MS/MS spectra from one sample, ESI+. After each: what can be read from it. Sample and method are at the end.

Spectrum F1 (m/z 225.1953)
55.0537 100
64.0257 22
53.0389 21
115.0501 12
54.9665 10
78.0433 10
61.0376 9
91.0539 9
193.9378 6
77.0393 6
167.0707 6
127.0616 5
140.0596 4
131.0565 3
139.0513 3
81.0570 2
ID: Ion C13H25N2O+, likely [M+H]+ of C13H24N2O; structure open. Estimated probability 0.92. It comes off at 123 s.
Chance of each structure for C13H24N2O [M+H]+: Dicyclohexylurea, O=C(NC1CCCCC1)NC1CCCCC1 43% | something else 57%
Peak formulas, by exact mass: 53.0389: C4H5+ | 55.0537: C4H7+ | 77.0393: C6H5+ | 91.0539: C7H7+

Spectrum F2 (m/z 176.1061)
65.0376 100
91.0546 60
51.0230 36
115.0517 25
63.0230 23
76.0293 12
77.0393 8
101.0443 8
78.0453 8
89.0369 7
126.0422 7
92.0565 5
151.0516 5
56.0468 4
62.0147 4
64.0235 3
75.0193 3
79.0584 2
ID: The ion is C11H14NO+. Estimated probability 1.00. It comes off at 93 s.
Peak formulas, by exact mass: 51.0230: C4H3+ | 63.0230: C5H3+ | 65.0376: C5H5+ | 77.0393: C6H5+ loss of C5H9NO | 89.0369: C7H5+ loss of C4H9NO | 91.0546: C7H7+ loss of C4H7NO

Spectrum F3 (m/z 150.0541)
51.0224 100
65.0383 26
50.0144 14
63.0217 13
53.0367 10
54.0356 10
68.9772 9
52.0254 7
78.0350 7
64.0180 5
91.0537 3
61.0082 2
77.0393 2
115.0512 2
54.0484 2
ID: The ion is C8H8NO2+. Estimated probability 1.00. It comes off at 93 s.
Peak formulas, by exact mass: 51.0224: C4H3+ loss of C4H5NO2 | 63.0217: C5H3+ loss of C3H5NO2 | 64.0180: C4H2N+ loss of C4H6O2 | 65.0383: C5H5+ loss of C3H3NO2 | 78.0350: C5H4N+ loss of C3H4O2

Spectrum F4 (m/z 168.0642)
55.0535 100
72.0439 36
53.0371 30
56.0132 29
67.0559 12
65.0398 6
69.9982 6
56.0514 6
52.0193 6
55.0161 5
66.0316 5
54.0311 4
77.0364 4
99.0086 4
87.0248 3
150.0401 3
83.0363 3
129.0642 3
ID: The ion is C8H10NO3+. Estimated probability 0.99. It comes off at 96 s.
Peak formulas, by exact mass: 52.0193: C3H2N+ | 53.0371: C4H5+ | 55.0161: C3H3O+ | 55.0535: C4H7+ | 56.0132: C2H2NO+ | 65.0398: C5H5+ | 72.0439: C3H6NO+ loss of C5H4O2

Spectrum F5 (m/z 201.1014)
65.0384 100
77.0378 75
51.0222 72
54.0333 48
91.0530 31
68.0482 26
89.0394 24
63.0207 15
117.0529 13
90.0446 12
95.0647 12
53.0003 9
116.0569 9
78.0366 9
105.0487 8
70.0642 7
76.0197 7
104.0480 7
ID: Ion C12H13N2O+, likely [M+H]+ of C12H12N2O; structure open. Estimated probability 0.91. It comes off at 88 s.
Peak formulas, by exact mass: 51.0222: C4H3+ | 54.0333: C3H4N+ | 65.0384: C5H5+ | 68.0482: C4H6N+ | 70.0642: C4H8N+ | 77.0378: C6H5+ | 89.0394: C7H5+ | 91.0530: C7H7+ | 104.0480: C7H6N+ loss of C5H7NO

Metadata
Organism or sample type: Antarctic bacteria
MS platform: Agilent QTOF
Preparation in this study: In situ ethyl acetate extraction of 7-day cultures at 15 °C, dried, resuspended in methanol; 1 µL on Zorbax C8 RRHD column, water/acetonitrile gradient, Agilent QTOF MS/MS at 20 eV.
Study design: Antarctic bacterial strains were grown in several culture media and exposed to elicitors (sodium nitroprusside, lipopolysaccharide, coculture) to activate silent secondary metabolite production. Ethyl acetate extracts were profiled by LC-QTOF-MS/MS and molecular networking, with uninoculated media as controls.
Medium: YES
Title: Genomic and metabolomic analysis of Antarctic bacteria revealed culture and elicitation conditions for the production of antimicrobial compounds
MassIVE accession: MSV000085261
